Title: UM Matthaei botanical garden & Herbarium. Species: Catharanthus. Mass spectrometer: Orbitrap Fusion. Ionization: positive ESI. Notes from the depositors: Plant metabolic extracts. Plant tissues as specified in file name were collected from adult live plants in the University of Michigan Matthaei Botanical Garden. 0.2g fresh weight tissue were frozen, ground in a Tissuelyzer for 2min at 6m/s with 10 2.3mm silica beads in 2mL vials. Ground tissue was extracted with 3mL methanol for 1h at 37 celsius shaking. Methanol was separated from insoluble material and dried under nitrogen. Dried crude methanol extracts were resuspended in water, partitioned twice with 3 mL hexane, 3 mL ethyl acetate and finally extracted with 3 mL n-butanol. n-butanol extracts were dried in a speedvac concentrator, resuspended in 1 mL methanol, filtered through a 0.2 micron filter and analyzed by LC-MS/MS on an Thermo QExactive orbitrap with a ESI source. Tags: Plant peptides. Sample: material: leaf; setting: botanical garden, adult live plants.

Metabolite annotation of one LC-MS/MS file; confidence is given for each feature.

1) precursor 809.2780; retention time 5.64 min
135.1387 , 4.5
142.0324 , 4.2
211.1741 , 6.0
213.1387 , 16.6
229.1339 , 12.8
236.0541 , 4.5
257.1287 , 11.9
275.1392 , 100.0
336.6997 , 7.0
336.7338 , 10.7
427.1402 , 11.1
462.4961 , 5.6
Unknown.

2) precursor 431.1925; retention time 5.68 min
79.0548 , 1.9
85.0288 , 1.5
95.0496 , 9.4 [C6H7O+]
107.0494 , 31.2 [C7H7O+]
109.0287 , 10.8 [C6H5O2+]
109.0650 , 2.1
121.0648 , 2.3
123.0440 , 6.5 [C7H7O2+]
125.0235 , 8.0 [C6H5O3+]
125.0597 , 4.0 [C7H9O2+]
127.0389 , 2.6
131.0492 , 2.2
149.0597 , 13.0 [C9H9O2+]
151.0390 , 100.0 [C8H7O3+]
153.0546 , 9.8 [C8H9O3+]
159.0439 , 1.9
167.0700 , 1.7
169.0495 , 2.2
177.0545 , 72.7 [C10H9O3+]
181.0857 , 2.4
181.1224 , 2.5
195.0651 , 95.9 [C10H11O4+]
199.0962 , 3.6
207.1014 , 27.5 [C12H15O3+]
209.1165 , 2.4
251.1277 , 21.0 [C14H19O4+]
269.1377 , 3.1
431.1974 , 3.1
C20H31O10+; most likely C20H30O10 as [M+H]+. No structure assigned. (p = 0.96).
Structure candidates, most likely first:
- 0.48 C=CC1C(OC2OC(CO)C(O)C(O)C2O)OC=C(C(=O)OCCCC)C1CC=O as [M+H]+
- 0.13 C=CC1C(OC2OC(CO)C(O)C(O)C2O)OC=C2C(=O)OC(OCCCC)CC21 as [M+H]+
- 0.08 C=CC1C(OC2OC(CO)C(O)C(O)C2O)OC=C(C(=O)OCCCC)C1CC(O)O as [M+H-H2O]+
- 0.31 not listed

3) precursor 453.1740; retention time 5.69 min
165.0911 , 0.7
173.0208 , 3.2 [C8H6NaO3+]
177.0884 , 2.0
181.1222 , 0.6
185.0418 , 3.3 [C6H10NaO5+]
191.0315 , 6.5 [C8H8NaO4+]
195.0629 , 0.7
203.0527 , 1.6
216.1010 , 1.5
217.0468 , 4.2 [C10H10NaO4+]
221.0783 , 52.3 [C10H14NaO4+]
229.1195 , 2.0
247.1305 , 3.5 [C13H20NaO3+]
255.0838 , 5.2 [C10H16NaO6+]
273.1095 , 4.3 [C14H18NaO4+]
291.1201 , 30.9 [C14H20NaO5+]
353.0854 , 2.4 [C14H18NaO9+]
409.1832 , 4.8 [C19H30NaO8+]
453.1729 , 100.0 [C20H30NaO10+ (precursor)]
C20H30NaO10+; most likely C20H30O10 as [M+Na]+. No structure assigned. (p = 0.98).
Structure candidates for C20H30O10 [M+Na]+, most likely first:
- 0.23 C=CC1C(OC2OC(CO)C(O)C(O)C2O)OC=C2C(=O)OC(OCCCC)CC21
- 0.10 C=CC1C(OC2OC(CO)C(O)C(O)C2O)OC=C(C(=O)OCCCC)C1CC=O
- 0.67 not listed

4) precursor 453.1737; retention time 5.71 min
78.8907 , 0.6
165.0914 , 0.7
173.0211 , 3.0 [C8H6NaO3+]
177.0889 , 1.2
181.1220 , 0.9
185.0418 , 3.3 [C6H10NaO5+]
191.0312 , 5.8 [C8H8NaO4+]
203.0525 , 1.3
217.0472 , 3.3 [C10H10NaO4+]
221.0784 , 47.9 [C10H14NaO4+]
229.1197 , 1.5
245.2461 , 0.7
247.1305 , 3.5 [C13H20NaO3+]
255.0838 , 5.8 [C10H16NaO6+]
273.1098 , 3.0 [C14H18NaO4+]
291.1202 , 26.6 [C14H20NaO5+]
344.1066 , 0.6
353.0839 , 2.2 [C14H18NaO9+]
409.1830 , 4.3 [C19H30NaO8+]
417.2510 , 0.7
453.1729 , 100.0 [C20H30NaO10+ (precursor)]
C20H30NaO10+; most likely C20H30O10 as [M+Na]+. No structure assigned. (p = 0.98).
Structure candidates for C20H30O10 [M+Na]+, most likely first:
- 0.23 C=CC1C(OC2OC(CO)C(O)C(O)C2O)OC=C2C(=O)OC(OCCCC)CC21
- 0.10 C=CC1C(OC2OC(CO)C(O)C(O)C2O)OC=C(C(=O)OCCCC)C1CC=O
- 0.67 not listed

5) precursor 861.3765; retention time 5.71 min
95.0498 , 5.3 [C6H7O+]
107.0496 , 11.6 [C7H7O+]
109.0289 , 4.9 [C6H5O2+]
123.0438 , 2.7
125.0237 , 3.9
125.0596 , 2.8
134.0355 , 2.1
149.0597 , 7.5 [C9H9O2+]
151.0390 , 75.8 [C8H7O3+]
177.0545 , 60.8 [C10H9O3+]
181.1229 , 2.5
195.0651 , 100.0 [C10H11O4+]
207.1013 , 23.2 [C12H15O3+]
213.7836 , 2.4
239.7994 , 2.5
251.1277 , 35.1 [C14H19O4+]
269.1387 , 7.9 [C14H21O5+]
303.9305 , 2.3
337.9059 , 2.3
540.7642 , 2.6
662.4845 , 2.6
832.4195 , 2.6
Ion formula C40H61O20+; adduct and structure open. Another ion of the same compound would help confirm this. (p = 0.97)

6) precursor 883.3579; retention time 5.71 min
183.1220 , 1.2
191.0318 , 1.5
221.0783 , 14.9 [C10H14NaO4+]
291.1205 , 10.1 [C14H20NaO5+]
307.2603 , 1.0
409.1817 , 2.1
417.8973 , 1.1
452.2181 , 1.1
453.1730 , 100.0 [C20H30NaO10+]
482.9939 , 1.3
Ion formula C40H60NaO20+; adduct and structure open. (p = 0.99)

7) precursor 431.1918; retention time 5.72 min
57.0708 , 1.9
85.0292 , 3.2
95.0498 , 8.9 [C6H7O+]
107.0495 , 30.8 [C7H7O+]
109.0289 , 12.3 [C6H5O2+]
121.0650 , 2.2
123.0443 , 7.0 [C7H7O2+]
125.0236 , 8.7 [C6H5O3+]
125.0602 , 2.5
135.0435 , 2.4
149.0598 , 17.4 [C9H9O2+]
151.0390 , 100.0 [C8H7O3+]
153.0545 , 10.0 [C8H9O3+]
159.0428 , 2.5
177.0546 , 74.4 [C10H9O3+]
195.0652 , 65.4 [C10H11O4+]
207.1016 , 24.3 [C12H15O3+]
251.1275 , 11.4 [C14H19O4+]
C20H31O10+; most likely C20H30O10 as [M+H]+. No structure assigned. (p = 0.96).
Structure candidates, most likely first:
- 0.48 C=CC1C(OC2OC(CO)C(O)C(O)C2O)OC=C(C(=O)OCCCC)C1CC=O as [M+H]+
- 0.13 C=CC1C(OC2OC(CO)C(O)C(O)C2O)OC=C2C(=O)OC(OCCCC)CC21 as [M+H]+
- 0.08 C=CC1C(OC2OC(CO)C(O)C(O)C2O)OC=C(C(=O)OCCCC)C1CC(O)O as [M+H-H2O]+
- 0.31 not listed

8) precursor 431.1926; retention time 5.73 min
95.0497 , 13.5 [C6H7O+]
107.0496 , 36.9 [C7H7O+]
109.0292 , 16.6 [C6H5O2+]
125.0232 , 6.4 [C6H5O3+]
149.0603 , 14.8 [C9H9O2+]
151.0390 , 100.0 [C8H7O3+]
153.0552 , 8.4 [C8H9O3+]
177.0546 , 75.7 [C10H9O3+]
195.0653 , 75.6 [C10H11O4+]
207.1016 , 33.9 [C12H15O3+]
251.1284 , 13.8 [C14H19O4+]
364.1794 , 7.6
C20H31O10+; most likely C20H30O10 as [M+H]+. No structure assigned. (p = 0.96).
Structure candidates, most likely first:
- 0.48 C=CC1C(OC2OC(CO)C(O)C(O)C2O)OC=C(C(=O)OCCCC)C1CC=O as [M+H]+
- 0.13 C=CC1C(OC2OC(CO)C(O)C(O)C2O)OC=C2C(=O)OC(OCCCC)CC21 as [M+H]+
- 0.08 C=CC1C(OC2OC(CO)C(O)C(O)C2O)OC=C(C(=O)OCCCC)C1CC(O)O as [M+H-H2O]+
- 0.31 not listed

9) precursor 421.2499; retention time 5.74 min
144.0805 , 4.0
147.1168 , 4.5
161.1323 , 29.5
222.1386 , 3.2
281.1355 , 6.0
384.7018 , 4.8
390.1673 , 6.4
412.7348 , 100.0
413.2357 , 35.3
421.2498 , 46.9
No confident match or formula.

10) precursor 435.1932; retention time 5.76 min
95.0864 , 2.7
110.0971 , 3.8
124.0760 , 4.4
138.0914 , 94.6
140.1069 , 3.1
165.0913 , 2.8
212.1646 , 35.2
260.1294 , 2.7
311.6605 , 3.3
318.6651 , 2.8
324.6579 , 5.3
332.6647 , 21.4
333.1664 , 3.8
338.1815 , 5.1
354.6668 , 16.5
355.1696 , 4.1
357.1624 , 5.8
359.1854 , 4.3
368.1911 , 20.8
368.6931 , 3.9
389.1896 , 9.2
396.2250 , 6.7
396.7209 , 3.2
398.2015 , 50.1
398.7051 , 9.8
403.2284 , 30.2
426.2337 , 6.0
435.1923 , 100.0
Unknown.

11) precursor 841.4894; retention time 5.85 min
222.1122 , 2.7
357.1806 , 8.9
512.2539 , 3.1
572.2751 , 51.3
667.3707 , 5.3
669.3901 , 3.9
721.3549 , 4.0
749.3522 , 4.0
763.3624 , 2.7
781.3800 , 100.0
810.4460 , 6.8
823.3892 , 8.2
Not annotated.

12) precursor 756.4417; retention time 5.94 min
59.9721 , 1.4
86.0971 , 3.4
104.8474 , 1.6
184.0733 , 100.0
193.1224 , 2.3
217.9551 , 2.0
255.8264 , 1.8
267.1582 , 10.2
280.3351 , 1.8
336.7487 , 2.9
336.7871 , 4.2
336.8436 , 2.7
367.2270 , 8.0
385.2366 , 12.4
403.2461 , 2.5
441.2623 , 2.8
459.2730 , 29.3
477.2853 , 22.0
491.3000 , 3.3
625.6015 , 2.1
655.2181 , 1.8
Unassigned.

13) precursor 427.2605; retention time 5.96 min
57.9305 , 1.5
67.0928 , 1.7
108.0810 , 3.8 [C7H10N+]
144.0808 , 8.5 [C10H10N+]
152.1068 , 2.5 [C9H14NO+]
158.0967 , 5.4 [C11H12N+]
170.0966 , 6.2 [C12H12N+]
172.1135 , 2.5
220.2408 , 2.1
249.1389 , 4.3 [C17H17N2+]
251.1544 , 18.4 [C17H19N2+]
271.2125 , 2.4
289.3587 , 2.1
293.1642 , 2.6 [C19H21N2O+]
325.1919 , 14.6 [C20H25N2O2+]
335.1751 , 8.9
353.1856 , 25.9 [C21H25N2O3+]
354.6596 , 2.0
397.7934 , 2.2
409.2486 , 27.6 [C25H33N2O3+]
427.2594 , 100.0 [C25H35N2O4+ (precursor)]
C25H35N2O4+; most likely C25H34N2O4 as [M+H]+. No structure assigned. Likely class: Corynanthean-type alkaloids. (p = 0.97)

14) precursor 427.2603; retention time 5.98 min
57.9366 , 2.6
110.9975 , 2.8
116.9051 , 3.0
144.0807 , 13.6 [C10H10N+]
168.1023 , 3.6 [C9H14NO2+]
170.0961 , 11.1 [C12H12N+]
242.8781 , 3.6
250.7684 , 2.9
251.1539 , 18.7 [C17H19N2+]
293.1624 , 5.2
303.1477 , 6.3
321.1566 , 3.8
325.1920 , 17.7 [C20H25N2O2+]
335.1759 , 12.3
353.1860 , 41.7 [C21H25N2O3+]
409.2484 , 69.1 [C25H33N2O3+]
427.2589 , 100.0 [C25H35N2O4+ (precursor)]
C25H35N2O4+; most likely C25H34N2O4 as [M+H]+. No structure assigned. Likely class: Corynanthean-type alkaloids. (p = 0.98)

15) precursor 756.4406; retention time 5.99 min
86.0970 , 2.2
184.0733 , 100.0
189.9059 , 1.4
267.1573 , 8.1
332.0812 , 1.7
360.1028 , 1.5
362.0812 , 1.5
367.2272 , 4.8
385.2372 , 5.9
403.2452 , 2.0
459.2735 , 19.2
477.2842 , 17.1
No confident match or formula.

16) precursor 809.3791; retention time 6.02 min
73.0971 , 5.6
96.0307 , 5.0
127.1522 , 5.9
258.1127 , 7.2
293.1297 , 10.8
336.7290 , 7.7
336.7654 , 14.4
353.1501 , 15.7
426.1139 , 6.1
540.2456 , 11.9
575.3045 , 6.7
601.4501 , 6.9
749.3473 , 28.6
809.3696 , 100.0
Not annotated.

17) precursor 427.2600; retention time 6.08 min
152.1068 , 2.2
180.1023 , 1.4
216.1380 , 1.8
292.1349 , 2.1
293.1643 , 4.1 [C19H21N2O+]
306.1352 , 3.7
325.1889 , 2.5
335.1752 , 45.1
351.1706 , 4.2
353.1857 , 89.5 [C21H25N2O3+]
371.7116 , 1.4
409.2483 , 28.2 [C25H33N2O3+]
427.2588 , 100.0 [C25H35N2O4+ (precursor)]
C25H35N2O4+; most likely C25H34N2O4 as [M+H]+. No structure assigned. (p = 0.91)

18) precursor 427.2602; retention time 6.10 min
84.0133 , 2.1
188.8382 , 2.4
216.1382 , 2.8
293.1667 , 3.7
317.3354 , 2.7
325.1854 , 2.9
335.1754 , 33.3
351.1697 , 6.6
353.1856 , 85.6 [C21H25N2O3+]
409.2497 , 25.6 [C25H33N2O3+]
427.2590 , 100.0 [C25H35N2O4+ (precursor)]
C25H35N2O4+; most likely C25H34N2O4 as [M+H]+. No structure assigned. (p = 0.91)

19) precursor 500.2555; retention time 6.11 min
66.8893 , 2.6
127.8626 , 2.4
144.0809 , 5.1 [C10H10N+]
170.0964 , 16.5 [C12H12N+]
192.2080 , 2.7
222.1284 , 4.5 [C16H16N+]
227.9538 , 3.1
249.1393 , 3.8
251.1541 , 100.0 [C17H19N2+]
262.1081 , 3.1
303.1492 , 5.2 [C20H19N2O+]
314.1392 , 10.3 [C18H20NO4+]
335.1753 , 19.2 [C21H23N2O2+]
456.2621 , 4.1
468.2253 , 11.1
500.2541 , 42.3 [C30H34N3O4+ (precursor)]
Ion formula C30H34N3O4+; adduct and structure open. (p = 0.97)

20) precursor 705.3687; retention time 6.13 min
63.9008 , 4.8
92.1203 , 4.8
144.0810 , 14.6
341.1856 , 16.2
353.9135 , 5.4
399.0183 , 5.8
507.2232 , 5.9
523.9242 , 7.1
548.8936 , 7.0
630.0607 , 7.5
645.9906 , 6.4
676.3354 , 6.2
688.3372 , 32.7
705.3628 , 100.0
Unknown.

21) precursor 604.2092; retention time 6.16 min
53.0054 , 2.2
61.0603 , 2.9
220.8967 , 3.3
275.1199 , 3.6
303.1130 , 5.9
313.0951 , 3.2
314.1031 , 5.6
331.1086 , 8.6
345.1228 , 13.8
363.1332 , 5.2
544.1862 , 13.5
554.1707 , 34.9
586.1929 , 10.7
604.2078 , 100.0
Not annotated.

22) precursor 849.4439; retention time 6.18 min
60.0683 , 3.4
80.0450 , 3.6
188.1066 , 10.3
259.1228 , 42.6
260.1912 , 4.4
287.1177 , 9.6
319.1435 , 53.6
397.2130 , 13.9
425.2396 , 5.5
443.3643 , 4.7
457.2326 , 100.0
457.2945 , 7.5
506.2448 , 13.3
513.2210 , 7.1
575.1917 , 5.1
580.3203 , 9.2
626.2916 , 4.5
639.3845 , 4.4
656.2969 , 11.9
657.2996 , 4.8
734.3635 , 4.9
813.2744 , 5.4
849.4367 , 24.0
No confident match or formula.
